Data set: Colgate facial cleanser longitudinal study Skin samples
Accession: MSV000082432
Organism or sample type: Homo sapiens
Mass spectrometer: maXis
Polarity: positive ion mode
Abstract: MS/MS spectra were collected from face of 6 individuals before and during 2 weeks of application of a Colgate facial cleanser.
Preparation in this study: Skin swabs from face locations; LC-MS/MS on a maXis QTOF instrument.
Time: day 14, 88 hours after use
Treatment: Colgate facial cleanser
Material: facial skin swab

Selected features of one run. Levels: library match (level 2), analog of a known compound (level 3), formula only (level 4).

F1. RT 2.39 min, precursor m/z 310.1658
[310.1637, 464] <C16H24NO5+ precursor>
[293.1869, 21]
[271.2673, 26]
[269.2979, 21]
[269.1353, 25]
[263.2309, 30]
[252.0943, 164]
[251.0903, 999] <C13H15O5+ (piece *CCOC(=O)C=Cc1cc(OC)c(O)c(OC)c1)>
[248.1654, 24]
[237.0600, 23]
[227.0903, 21]
[210.1157, 33]
[208.0719, 29]
[207.0645, 96] <C11H11O4+ (piece *C(=O)C=Cc1cc(OC)c(O)c(OC)c1)>
[175.0398, 55]
[131.0871, 33]
[123.1102, 21]
[109.1004, 32]
[84.0859, 30]
Best structure, with high confidence: Sinapine, COc1cc(C=CC(=O)OCC[N+](C)(C)C)cc(OC)c1O (C16H24NO5, [M]+). Class: Cinnamic acids and derivatives. (p = 0.92).
Candidates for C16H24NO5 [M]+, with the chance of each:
  0.92 Sinapine, COc1cc(C=CC(=O)OCC[N+](C)(C)C)cc(OC)c1O
  0.08 other

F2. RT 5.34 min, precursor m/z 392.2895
[392.2910, 999] <C22H38N3O3+ precursor>
[377.7466, 34]
[375.1362, 42]
[374.8893, 27]
[374.2786, 66] <C22H36N3O2+ loss of H2O>
[365.8975, 22]
[355.2270, 24]
[332.2746, 58]
[329.1502, 82]
[311.1105, 42]
[277.2210, 36]
[270.1658, 78]
[238.1130, 56]
[217.1500, 99]
[203.1263, 105]
[196.0157, 53]
[183.0958, 49]
[173.0961, 114] <C12H13O+>
[167.0349, 90]
[159.1084, 104]
[156.0788, 338]
[155.1097, 90]
[154.9805, 44]
[149.0225, 190] <C8H5O3+>
[110.0709, 547] <C5H8N3+>
[93.0433, 122] <C5H5N2+>
Ion C22H38N3O3+, likely [M+H]+ of C22H37N3O3; structure open. Class: Carboxylic acids and derivatives. (p = 0.92)

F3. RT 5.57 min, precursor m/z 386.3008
[386.3044, 43] <C20H40N3O4+ precursor>
[384.2568, 43]
[371.2690, 53]
[370.2789, 171]
[369.2718, 999] <C20H37N2O4+ loss of NH3>
[351.2923, 54]
[351.2571, 63]
[344.2908, 29]
[337.3302, 36]
[311.1962, 49]
[306.2672, 31]
[305.2708, 282]
[284.2875, 60]
[282.2776, 126] <C18H36NO+>
[254.2462, 70] <C16H32NO+>
[241.2144, 39]
[228.2407, 73]
[211.2026, 117]
[183.0577, 53]
[176.1460, 46]
[176.0998, 62]
[160.0760, 138] <C10H10NO+>
[159.0763, 456] <C6H11N2O3+>
[151.0967, 89] <C6H15O4+>
[147.1114, 60] <C6H15N2O2+>
[144.1158, 62]
[139.1110, 49] <C9H15O+>
[121.0183, 33]
[119.0851, 54] <C9H11+>
[116.0699, 43] <C5H10NO2+>
[115.0864, 54] <C5H11N2O+>
[115.0579, 58]
[113.0671, 61]
[109.0989, 43]
[109.0643, 67] <C7H9O+>
[95.0863, 89] <C7H11+>
Ion C20H40N3O4+, likely [M+H]+ of C20H39N3O4; structure open. Class: Carboxylic acids and derivatives. (p = 0.97).
Candidates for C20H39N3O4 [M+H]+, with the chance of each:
  0.13 Citrulline-C14:0, CCCCCCCCCCCCCC(=O)NC(CCCNC(N)=O)C(=O)O (in silico)
  0.87 other

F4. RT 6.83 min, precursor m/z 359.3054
[359.3063, 999] <C23H39N2O+ precursor>
[342.2758, 36] <C23H36NO+ loss of NH3>
[316.2970, 55] <C22H38N+ loss of HNCO>
[315.2314, 21]
[300.2752, 74]
[299.2737, 308] <C22H35+ loss of CH4N2O>
[291.2386, 49]
[260.2336, 20]
[243.2095, 90] <C18H27+>
[223.1809, 74] <C13H23N2O+>
[217.1951, 68] <C16H25+>
[215.1800, 30] <C16H23+>
[203.1779, 95] <C15H23+>
[201.1637, 27] <C15H21+>
[191.1784, 57] <C14H23+>
[190.1668, 20]
[189.1630, 133] <C14H21+>
[187.1495, 24]
[177.1614, 24]
[175.1470, 87] <C13H19+>
[163.1471, 94] <C12H19+>
[161.1328, 63] <C12H17+>
[149.1332, 49] <C11H17+>
[147.1163, 92] <C11H15+>
[137.1346, 25]
[135.1179, 50] <C10H15+>
[123.1155, 52] <C9H15+>
[121.1009, 52] <C9H13+>
[119.0842, 47] <C9H11+>
[117.0558, 102]
[111.1165, 31] <C8H15+>
[109.1005, 72] <C8H13+>
[107.0840, 28] <C8H11+>
[106.0491, 30]
[95.0850, 55] <C7H11+>
[93.0708, 26] <C7H9+>
Ion C23H39N2O+, likely [M+H]+ of C23H38N2O; structure open. (p = 0.81)

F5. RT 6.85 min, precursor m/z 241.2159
[241.2154, 634] <C15H29O2+ precursor>
[224.2078, 165]
[223.2052, 999] <C15H27O+ loss of H2O>
[206.2010, 77]
[205.1946, 577] <C15H25+ loss of 2 H2O>
[199.1688, 41] <C12H23O2+ loss of C3H6>
[185.1537, 60] <C11H21O2+ loss of C4H8>
[181.1974, 52]
[181.1571, 45] <C12H21O+ loss of C3H8O>
[171.1384, 131] <C10H19O2+ loss of C5H10>
[167.1435, 86] <C11H19O+ loss of C4H10O>
[163.1460, 51]
[157.1246, 88]
[153.1270, 147] <C10H17O+ loss of C5H12O>
[150.1404, 32]
[149.1318, 159]
[143.1061, 80] <C8H15O2+ loss of C7H14>
[141.1260, 48]
[139.1508, 41]
[139.1107, 155] <C9H15O+>
[137.1318, 31] <C10H17+>
[135.1169, 131]
[129.0900, 56] <C7H13O2+>
[125.1320, 44] <C9H17+>
[125.0967, 127] <C8H13O+>
[123.1175, 41] <C9H15+>
[121.1002, 44] <C9H13+>
[115.0756, 86] <C6H11O2+>
[113.1361, 29]
[111.1151, 45]
[111.0804, 29]
[109.1019, 61] <C8H13+>
[107.0853, 73] <C8H11+>
[99.0777, 31]
[97.1020, 84] <C7H13+>
[95.0846, 74] <C7H11+>
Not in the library, but it fragments like delta-Tridecalactone (CCCCCCCCC1CCCC(=O)O1) offset by +28.0313 = +C2H4. 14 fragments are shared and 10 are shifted. Ion C15H29O2+, neutral C15H28O2. The scaffold is a hypothesis.

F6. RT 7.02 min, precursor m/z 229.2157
[229.2156, 999] <C14H29O2+ precursor>
[211.2049, 6]
[209.1886, 6]
[191.1802, 8]
[159.1367, 10]
[153.1277, 6]
[145.1212, 9]
[139.1138, 7]
[131.1072, 12] <C7H15O2+ loss of C7H14>
[125.0938, 13]
[117.0914, 23] <C6H13O2+>
[111.0794, 8] <C7H11O+>
[109.0991, 6]
[103.0756, 83] <C5H11O2+>
[101.0601, 6] <C5H9O2+>
[97.1011, 8] <C7H13+>
[97.0640, 5] <C6H9O+>
[95.0863, 11] <C7H11+>
[89.0597, 38]
[85.1018, 11] <C6H13+>
[83.0855, 7] <C6H11+>
C14H28O2, [M+H]+: FA 14:0 or an isomer (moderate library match). Branching and the place of the chain on the backbone are not determined. Compound class: fatty acid.

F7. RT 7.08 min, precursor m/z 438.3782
[438.3830, 119] <C23H52NO6+ precursor>
[423.3536, 42]
[422.3518, 205]
[421.3534, 999] <C23H49O6+ loss of NH3>
[380.3345, 21]
[378.3370, 32]
[377.3287, 124]
[333.3029, 21]
[315.2863, 36]
[281.2462, 29]
[271.2648, 24]
[267.1212, 23]
[240.1513, 35]
[239.1506, 97]
[199.1520, 27]
[183.2114, 25]
[183.1156, 24]
[177.1146, 72]
[136.1146, 27]
[133.0837, 52]
[117.0933, 25]
[111.1146, 22]
[89.0570, 68]
Ion formula C23H52NO6+; adduct and structure open. This ion alone may not settle the call. (p = 0.94)

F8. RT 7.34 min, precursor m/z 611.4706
[611.4725, 999] <C32H67O10+ precursor>
[609.4069, 61]
[568.4332, 34]
[567.3584, 39]
[523.4220, 39] <C28H59O8+ loss of C4H8O2>
[449.3405, 27]
[427.3405, 32]
[427.3067, 28]
[416.2534, 46]
[415.2522, 209] <C18H39O10+>
[373.3276, 29] <C22H45O4+>
[371.2289, 36] <C16H35O9+>
[353.2164, 58] <C16H33O8+>
[345.2366, 36]
[329.3059, 99] <C20H41O3+>
[327.1992, 64] <C14H31O8+>
[285.2803, 133] <C18H37O2+>
[283.1786, 61]
[269.2441, 44]
[265.1616, 98]
[241.2449, 64]
[223.1617, 36]
[222.1439, 31]
[221.1375, 173] <C10H21O5+>
[215.1722, 29]
[197.2241, 80]
[177.1112, 263] <C8H17O4+>
[167.1461, 28]
[161.1179, 37] <C8H17O3+>
[141.1630, 33] <C10H21+>
[140.0761, 27]
[134.0866, 54]
[133.0858, 492] <C6H13O3+>
[131.0719, 36]
[117.0877, 45]
[89.0581, 138]
Ion C32H67O10+, likely [M+H]+ of C32H66O10; structure open. Class: Organooxygen compounds. (p = 0.93).
Candidates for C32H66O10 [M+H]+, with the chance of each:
  0.18 CCCCCCCCCCCCCCOCCOCCOCCOCCOCCOCCOCCOCCOCCO
  0.82 other

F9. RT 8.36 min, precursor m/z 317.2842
[317.2827, 999] <C22H37O+ precursor>
[300.2773, 198]
[299.2718, 624] <C22H35+ loss of H2O>
[273.2482, 57]
[243.2098, 136] <C18H27+ loss of C4H10O>
[233.2283, 47]
[233.1934, 59]
[231.2124, 43]
[229.1930, 40] <C17H25+ loss of C5H12O>
[219.1752, 41] <C15H23O+ loss of C7H14>
[217.1968, 49]
[215.1855, 108]
[213.0875, 44]
[193.1598, 51] <C13H21O+>
[191.1814, 71]
[189.1631, 100] <C14H21+>
[177.1588, 49]
[176.1525, 31]
[175.1465, 66] <C13H19+>
[173.1315, 70] <C13H17+>
[167.1421, 52] <C11H19O+>
[163.1526, 69]
[159.1168, 112] <C12H15+>
[139.1053, 59]
[135.1165, 41] <C10H15+>
[133.1031, 41]
[121.1016, 97] <C9H13+>
[119.0858, 35] <C9H11+>
[109.1048, 67]
[107.0698, 34]
[105.0719, 86]
[95.0894, 52]
[93.0689, 43] <C7H9+>
[85.0997, 41] <C6H13+>
[85.0682, 133]
[81.0711, 58]
Ion formula C22H37O+; adduct and structure open. (p = 0.94).
Candidates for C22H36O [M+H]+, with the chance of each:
  0.06 CC(C)C1C(=O)CC2C3CCC4CCCCC4(C)C3CCC21C
  0.94 other

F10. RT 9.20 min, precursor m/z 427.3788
[427.3810, 55] <C26H51O4+ precursor>
[316.2551, 30]
[315.2526, 182] <C18H35O4+>
[204.1311, 99]
[203.1268, 999] <C10H19O4+>
[185.1174, 102] <C10H17O3+>
Ion formula C26H51O4+; adduct and structure open. Class: Fatty Acyls. (p = 0.97).
Candidates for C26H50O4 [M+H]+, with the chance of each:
  0.30 Dioctyl sebacate, CCCCCCCCOC(=O)CCCCCCCCC(=O)OCCCCCCCC
  0.10 bis (2ethylhexyl) sebacate, CCCCC(CC)COC(=O)CCCCCCCCC(=O)OCC(CC)CCCC
  0.60 other
